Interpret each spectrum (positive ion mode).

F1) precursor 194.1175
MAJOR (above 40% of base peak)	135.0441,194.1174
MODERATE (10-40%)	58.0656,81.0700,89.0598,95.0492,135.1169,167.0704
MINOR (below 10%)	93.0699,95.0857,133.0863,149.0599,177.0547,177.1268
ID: Composition C11H16NO2+; not identified further. Elutes at 298 s.
Fragment ions: 58.0656: C3H8N+ loss of C8H8O2 | 81.0700: C6H9+ loss of C5H7NO2 | 93.0699: C7H9+ loss of C4H7NO2 | 95.0492: C6H7O+ loss of C5H9NO | 95.0857: C7H11+ loss of C4H5NO2 | 135.0441: C8H7O2+ loss of C3H9N | 135.1169: C10H15+ loss of CHNO2 | 149.0599: C9H9O2+ loss of C2H7N | 194.1174: precursor

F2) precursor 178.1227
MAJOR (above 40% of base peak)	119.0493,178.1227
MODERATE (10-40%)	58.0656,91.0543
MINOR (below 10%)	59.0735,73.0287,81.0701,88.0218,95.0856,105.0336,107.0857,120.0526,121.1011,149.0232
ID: Composition C11H16NO+; not identified further. Likely class: Benzene and substituted derivatives. Elutes at 304 s.
Fragment ions: 58.0656: C3H8N+ loss of C8H8O | 91.0543: C7H7+ loss of C4H9NO | 95.0856: C7H11+ loss of C4H5NO | 119.0493: C8H7O+ loss of C3H9N | 121.1011: C9H13+ loss of C2H3NO | 178.1227: precursor
Possible structures for C11H16NO [M]+ (probability): (3-formylphenyl)methyl-trimethylazanium, C[N+](C)(C)Cc1cccc(C=O)c1 (0.34) | (2-formylphenyl)methyl-trimethylazanium, C[N+](C)(C)Cc1ccccc1C=O (0.27) | trimethyl(phenacyl)azanium, C[N+](C)(C)CC(=O)c1ccccc1 (0.16) | (4-formylphenyl)methyl-trimethylazanium, C[N+](C)(C)Cc1ccc(C=O)cc1 (0.04) | something else (0.19)

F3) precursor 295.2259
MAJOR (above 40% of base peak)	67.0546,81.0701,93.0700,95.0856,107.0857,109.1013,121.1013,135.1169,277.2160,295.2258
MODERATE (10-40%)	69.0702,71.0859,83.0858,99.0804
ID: Composition C18H31O3+; not identified further. Elutes at 297 s.
Fragment ions: 67.0546: C5H7+ | 69.0702: C5H9+ | 71.0859: C5H11+ | 81.0701: C6H9+ | 83.0858: C6H11+ | 93.0700: C7H9+ | 95.0856: C7H11+ | 99.0804: C6H11O+ loss of C12H20O2 | 107.0857: C8H11+ loss of C10H20O3 | 109.1013: C8H13+ loss of C10H18O3 | 121.1013: C9H13+ loss of C9H18O3 | 135.1169: C10H15+ loss of C8H16O3 | 277.2160: C18H29O2+ loss of H2O | 295.2258: precursor

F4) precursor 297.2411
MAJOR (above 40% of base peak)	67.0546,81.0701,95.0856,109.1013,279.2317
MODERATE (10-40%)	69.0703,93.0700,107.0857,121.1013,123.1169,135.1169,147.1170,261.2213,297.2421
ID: Composition C18H33O3+; not identified further. Elutes at 309 s.
Fragment ions: 67.0546: C5H7+ | 69.0703: C5H9+ | 81.0701: C6H9+ | 93.0700: C7H9+ | 95.0856: C7H11+ | 107.0857: C8H11+ loss of C10H22O3 | 109.1013: C8H13+ loss of C10H20O3 | 121.1013: C9H13+ loss of C9H20O3 | 123.1169: C9H15+ loss of C9H18O3 | 135.1169: C10H15+ loss of C8H18O3 | 147.1170: C11H15+ loss of C7H18O3 | 261.2213: C18H29O+ loss of 2 H2O | 279.2317: C18H31O2+ loss of H2O | 297.2421: precursor

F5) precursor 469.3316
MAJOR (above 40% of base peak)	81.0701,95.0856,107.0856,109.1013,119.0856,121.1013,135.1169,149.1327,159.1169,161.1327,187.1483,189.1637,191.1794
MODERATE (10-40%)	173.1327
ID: Composition C30H45O4+; not identified further. Elutes at 295 s.
Fragment ions: 81.0701: C6H9+ | 95.0856: C7H11+ | 107.0856: C8H11+ | 109.1013: C8H13+ | 119.0856: C9H11+ | 121.1013: C9H13+ | 135.1169: C10H15+ | 149.1327: C11H17+ | 159.1169: C12H15+ | 161.1327: C12H17+ | 173.1327: C13H17+ | 187.1483: C14H19+ | 189.1637: C14H21+ | 191.1794: C14H23+

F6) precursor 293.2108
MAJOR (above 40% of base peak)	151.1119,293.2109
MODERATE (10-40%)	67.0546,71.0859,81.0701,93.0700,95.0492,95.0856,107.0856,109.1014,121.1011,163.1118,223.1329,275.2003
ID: Composition C18H29O3+; not identified further. Elutes at 305 s.
Fragment ions: 67.0546: C5H7+ | 71.0859: C5H11+ | 81.0701: C6H9+ | 93.0700: C7H9+ | 95.0492: C6H7O+ loss of C12H22O2 | 95.0856: C7H11+ loss of C11H18O3 | 107.0856: C8H11+ loss of C10H18O3 | 109.1014: C8H13+ loss of C10H16O3 | 121.1011: C9H13+ loss of C9H16O3 | 151.1119: C10H15O+ loss of C8H14O2 | 163.1118: C11H15O+ loss of C7H14O2 | 223.1329: C13H19O3+ loss of C5H10 | 275.2003: C18H27O2+ loss of H2O | 293.2109: precursor

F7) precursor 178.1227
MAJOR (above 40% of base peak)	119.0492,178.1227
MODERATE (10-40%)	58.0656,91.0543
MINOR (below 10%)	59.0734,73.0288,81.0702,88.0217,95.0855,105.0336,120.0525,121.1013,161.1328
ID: Composition C11H16NO+; not identified further. Likely class: Benzene and substituted derivatives. Elutes at 293 s.
Fragment ions: 58.0656: C3H8N+ loss of C8H8O | 91.0543: C7H7+ loss of C4H9NO | 119.0492: C8H7O+ loss of C3H9N | 178.1227: precursor
Possible structures for C11H16NO [M]+ (probability): (3-formylphenyl)methyl-trimethylazanium, C[N+](C)(C)Cc1cccc(C=O)c1 (0.34) | (2-formylphenyl)methyl-trimethylazanium, C[N+](C)(C)Cc1ccccc1C=O (0.27) | trimethyl(phenacyl)azanium, C[N+](C)(C)CC(=O)c1ccccc1 (0.16) | (4-formylphenyl)methyl-trimethylazanium, C[N+](C)(C)Cc1ccc(C=O)cc1 (0.04) | something else (0.19)

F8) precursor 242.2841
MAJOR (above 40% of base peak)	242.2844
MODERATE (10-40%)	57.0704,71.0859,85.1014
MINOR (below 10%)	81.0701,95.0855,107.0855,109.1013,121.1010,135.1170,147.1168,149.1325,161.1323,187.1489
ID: Composition C16H36N+; not identified further. Elutes at 298 s.
Fragment ions: 57.0704: C4H9+ loss of C12H27N | 71.0859: C5H11+ loss of C11H25N | 85.1014: C6H13+ loss of C10H23N | 242.2844: precursor

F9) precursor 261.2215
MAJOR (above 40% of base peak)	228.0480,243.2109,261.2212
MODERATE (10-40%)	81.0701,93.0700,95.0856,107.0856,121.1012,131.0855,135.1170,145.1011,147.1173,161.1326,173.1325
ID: Composition C18H29O+; not identified further. Elutes at 292 s.
Fragment ions: 81.0701: C6H9+ loss of C12H20O | 93.0700: C7H9+ loss of C11H20O | 95.0856: C7H11+ loss of C11H18O | 107.0856: C8H11+ loss of C10H18O | 121.1012: C9H13+ loss of C9H16O | 131.0855: C10H11+ loss of C8H18O | 135.1170: C10H15+ loss of C8H14O | 145.1011: C11H13+ loss of C7H16O | 147.1173: C11H15+ loss of C7H14O | 161.1326: C12H17+ loss of C6H12O | 173.1325: C13H17+ loss of C5H12O | 243.2109: C18H27+ loss of H2O | 261.2212: precursor

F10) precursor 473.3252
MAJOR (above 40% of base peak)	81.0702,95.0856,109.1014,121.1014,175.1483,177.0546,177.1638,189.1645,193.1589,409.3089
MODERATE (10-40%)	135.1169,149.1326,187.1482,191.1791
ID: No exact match. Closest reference: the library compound, C=C(C)C1CCC2(C(=O)O)CCC3(C)C(CCC4C5(C)CCC(=O)C(C)(C)C5C(O)CC43C)C12 ([M+H]+ 471.3469), shifted by +1.9793 (+O -CH2). 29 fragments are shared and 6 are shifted. So [M+H]+ of C29H44O5. Treat the relationship as a lead only. Elutes at 310 s.
Fragment ions: 81.0702: C6H9+ | 95.0856: C7H11+ | 109.1014: C8H13+ | 121.1014: C9H13+ | 135.1169: C10H15+ | 149.1326: C11H17+ | 175.1483: C13H19+ | 177.1638: C13H21+ | 187.1482: C14H19+ | 189.1645: C14H21+ | 193.1589: C13H21O+ | 409.3089: C28H41O2+ loss of CH2O2 + H2O

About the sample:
Organism or sample type: Mus musculus
Acquired on: Q Exactive
Sample: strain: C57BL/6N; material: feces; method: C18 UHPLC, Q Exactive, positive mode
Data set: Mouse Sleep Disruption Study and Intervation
